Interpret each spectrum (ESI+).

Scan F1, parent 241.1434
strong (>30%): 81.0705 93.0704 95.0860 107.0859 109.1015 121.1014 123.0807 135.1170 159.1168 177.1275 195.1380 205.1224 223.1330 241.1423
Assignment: Ion formula C13H21O4+; adduct and structure open. Confidence 1.00. Elutes at 6.6 min.
Annotated peaks: m/z 81.0705 C6H9+; m/z 93.0704 C7H9+; m/z 95.0860 C7H11+; m/z 107.0859 C8H11+; m/z 109.1015 C8H13+; m/z 135.1170 C10H15+; m/z 159.1168 C12H15+ (CH6O4 lost); m/z 177.1275 C12H17O+ (CH2O2 + H2O lost); m/z 195.1380 C12H19O2+ (CH2O2 lost); m/z 205.1224 C13H17O2+ (2 H2O lost); m/z 223.1330 C13H19O3+ (H2O lost); m/z 241.1423 C13H21O4+ (precursor)

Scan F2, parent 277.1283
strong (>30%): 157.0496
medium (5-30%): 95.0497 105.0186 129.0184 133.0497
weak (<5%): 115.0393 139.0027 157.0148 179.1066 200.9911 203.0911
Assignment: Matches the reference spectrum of Triethyl citrate. Formula C12H20O7, ion [M+H]+, structure CCOC(=O)CC(O)(CC(=O)OCC)C(=O)OCC. Elutes at 6.7 min.
Annotated peaks: m/z 105.0186 C3H5O4+; m/z 115.0393 C5H7O3+; m/z 129.0184 C5H5O4+; m/z 133.0497 C5H9O4+; m/z 157.0496 C7H9O4+

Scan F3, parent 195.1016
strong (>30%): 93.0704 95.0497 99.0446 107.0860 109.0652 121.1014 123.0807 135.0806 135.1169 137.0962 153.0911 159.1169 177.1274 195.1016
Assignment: Ion formula C11H15O3+; adduct and structure open. Confidence 1.00. Elutes at 6.6 min.
Annotated peaks: m/z 93.0704 C7H9+; m/z 95.0497 C6H7O+; m/z 99.0446 C5H7O2+ (C6H8O lost); m/z 107.0860 C8H11+ (C3H4O3 lost); m/z 109.0652 C7H9O+ (C4H6O2 lost); m/z 137.0962 C9H13O+ (C2H2O2 lost); m/z 153.0911 C9H13O2+ (C2H2O lost); m/z 195.1016 C11H15O3+ (precursor)

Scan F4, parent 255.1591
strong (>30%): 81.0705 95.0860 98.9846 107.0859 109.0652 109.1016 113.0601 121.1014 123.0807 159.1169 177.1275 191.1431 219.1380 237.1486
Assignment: Likely formula C14H22O4 ([M+H]+, ion C14H23O4+). Confidence 0.72. Elutes at 6.7 min.
Annotated peaks: m/z 81.0705 C6H9+; m/z 95.0860 C7H11+; m/z 107.0859 C8H11+; m/z 109.0652 C7H9O+; m/z 109.1016 C8H13+; m/z 113.0601 C6H9O2+; m/z 159.1169 C12H15+ (C2H8O4 lost); m/z 177.1275 C12H17O+ (C2H6O3 lost); m/z 191.1431 C13H19O+ (CH2O2 + H2O lost); m/z 219.1380 C14H19O2+ (2 H2O lost); m/z 237.1486 C14H21O3+ (H2O lost)

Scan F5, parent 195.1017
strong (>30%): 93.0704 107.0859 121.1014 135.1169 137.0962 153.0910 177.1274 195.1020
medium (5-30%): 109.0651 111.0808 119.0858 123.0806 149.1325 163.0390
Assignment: Ion formula C11H15O3+; adduct and structure open. Confidence 1.00. Elutes at 6.7 min.
Annotated peaks: m/z 93.0704 C7H9+; m/z 107.0859 C8H11+ (C3H4O3 lost); m/z 109.0651 C7H9O+ (C4H6O2 lost); m/z 111.0808 C7H11O+ (C4H4O2 lost); m/z 119.0858 C9H11+ (C2H4O3 lost); m/z 137.0962 C9H13O+ (C2H2O2 lost); m/z 153.0910 C9H13O2+ (C2H2O lost); m/z 195.1020 C11H15O3+ (precursor)

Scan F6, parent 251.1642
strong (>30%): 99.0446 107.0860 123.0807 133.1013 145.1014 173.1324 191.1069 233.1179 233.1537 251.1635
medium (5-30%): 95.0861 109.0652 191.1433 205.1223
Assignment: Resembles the [M+H-H2O]+ spectrum of artemisinin (CC1CCC2C(C)C(=O)OC3OC4(C)CCC1C32OO4, m/z 265.1434); the precursor differs by +H2 -O. That gives C15H23O3+. The formula is firmer than the structure. Elutes at 6.7 min.
Annotated peaks: m/z 95.0861 C7H11+; m/z 107.0860 C8H11+; m/z 109.0652 C7H9O+; m/z 133.1013 C10H13+; m/z 145.1014 C11H13+; m/z 173.1324 C13H17+ (C2H6O3 lost); m/z 191.1069 C12H15O2+ (C3H8O lost); m/z 191.1433 C13H19O+ (C2H4O2 lost); m/z 205.1223 C13H17O2+ (C2H6O lost); m/z 233.1537 C15H21O2+ (H2O lost); m/z 251.1635 C15H23O3+ (precursor)

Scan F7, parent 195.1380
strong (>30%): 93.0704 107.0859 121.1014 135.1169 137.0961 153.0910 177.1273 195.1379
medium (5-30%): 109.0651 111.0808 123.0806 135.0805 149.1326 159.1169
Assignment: Ion formula C12H19O2+; adduct and structure open. Confidence 1.00. Elutes at 6.6 min.
Annotated peaks: m/z 93.0704 C7H9+; m/z 107.0859 C8H11+ (C4H8O2 lost); m/z 109.0651 C7H9O+ (C5H10O lost); m/z 111.0808 C7H11O+ (C5H8O lost); m/z 135.1169 C10H15+ (C2H4O2 lost); m/z 137.0961 C9H13O+ (C3H6O lost); m/z 149.1326 C11H17+ (CH2O2 lost); m/z 153.0910 C9H13O2+ (C3H6 lost); m/z 159.1169 C12H15+ (2 H2O lost); m/z 177.1273 C12H17O+ (H2O lost); m/z 195.1379 C12H19O2+ (precursor)

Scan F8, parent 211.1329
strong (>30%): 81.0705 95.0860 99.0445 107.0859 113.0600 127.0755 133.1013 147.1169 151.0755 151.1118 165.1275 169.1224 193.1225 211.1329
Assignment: Ion formula C12H19O3+; adduct and structure open. Confidence 1.00. Elutes at 6.6 min.
Annotated peaks: m/z 81.0705 C6H9+; m/z 95.0860 C7H11+; m/z 99.0445 C5H7O2+; m/z 107.0859 C8H11+; m/z 113.0600 C6H9O2+ (C6H10O lost); m/z 127.0755 C7H11O2+ (C5H8O lost); m/z 133.1013 C10H13+ (C2H6O3 lost); m/z 147.1169 C11H15+ (CH2O2 + H2O lost); m/z 151.0755 C9H11O2+ (C3H8O lost); m/z 151.1118 C10H15O+ (C2H4O2 lost); m/z 165.1275 C11H17O+ (CH2O2 lost); m/z 169.1224 C10H17O2+ (C2H2O lost); m/z 193.1225 C12H17O2+ (H2O lost); m/z 211.1329 C12H19O3+ (precursor)

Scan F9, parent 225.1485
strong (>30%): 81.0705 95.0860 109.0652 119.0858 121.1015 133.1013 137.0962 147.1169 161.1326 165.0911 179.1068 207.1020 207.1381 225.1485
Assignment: Likely formula C13H20O3 ([M+H]+, ion C13H21O3+). Confidence 0.76. Elutes at 6.6 min.
Annotated peaks: m/z 81.0705 C6H9+; m/z 95.0860 C7H11+; m/z 109.0652 C7H9O+; m/z 119.0858 C9H11+; m/z 133.1013 C10H13+ (C3H8O3 lost); m/z 137.0962 C9H13O+ (C4H8O2 lost); m/z 147.1169 C11H15+ (C2H6O3 lost); m/z 161.1326 C12H17+ (CH2O2 + H2O lost); m/z 165.0911 C10H13O2+ (C3H8O lost); m/z 179.1068 C11H15O2+ (C2H6O lost); m/z 207.1381 C13H19O2+ (H2O lost); m/z 225.1485 C13H21O3+ (precursor)

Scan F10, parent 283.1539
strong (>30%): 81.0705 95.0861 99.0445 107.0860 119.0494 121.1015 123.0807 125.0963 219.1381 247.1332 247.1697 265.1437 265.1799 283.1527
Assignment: Unknown. Elutes at 6.6 min.

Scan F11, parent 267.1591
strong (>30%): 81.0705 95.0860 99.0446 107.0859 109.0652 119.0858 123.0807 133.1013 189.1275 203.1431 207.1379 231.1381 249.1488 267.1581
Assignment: Unknown. Elutes at 6.7 min.

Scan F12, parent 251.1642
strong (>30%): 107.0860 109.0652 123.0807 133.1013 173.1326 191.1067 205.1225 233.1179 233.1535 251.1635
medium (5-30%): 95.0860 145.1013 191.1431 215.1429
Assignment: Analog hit: artemisinin | CC1CCC2C(C)C(=O)OC3OC4(C)CCC1C32OO4 | [M+H-H2O]+ | delta -13.9793 | +H2 -O. That gives C15H23O3+. The scaffold is a hypothesis. Elutes at 6.6 min.
Annotated peaks: m/z 95.0860 C7H11+; m/z 107.0860 C8H11+; m/z 109.0652 C7H9O+; m/z 133.1013 C10H13+; m/z 145.1013 C11H13+; m/z 173.1326 C13H17+ (C2H6O3 lost); m/z 191.1067 C12H15O2+ (C3H8O lost); m/z 191.1431 C13H19O+ (C2H4O2 lost); m/z 205.1225 C13H17O2+ (C2H6O lost); m/z 215.1429 C15H19O+ (2 H2O lost); m/z 233.1535 C15H21O2+ (H2O lost); m/z 251.1635 C15H23O3+ (precursor)

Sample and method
Species named by the depositors: Lingulodinium
MS platform: Q Exactive
Method: positive mode
Setting: coastal pier, red tide bloom
Material: sea spray aerosol (PPL extracted)
Dataset: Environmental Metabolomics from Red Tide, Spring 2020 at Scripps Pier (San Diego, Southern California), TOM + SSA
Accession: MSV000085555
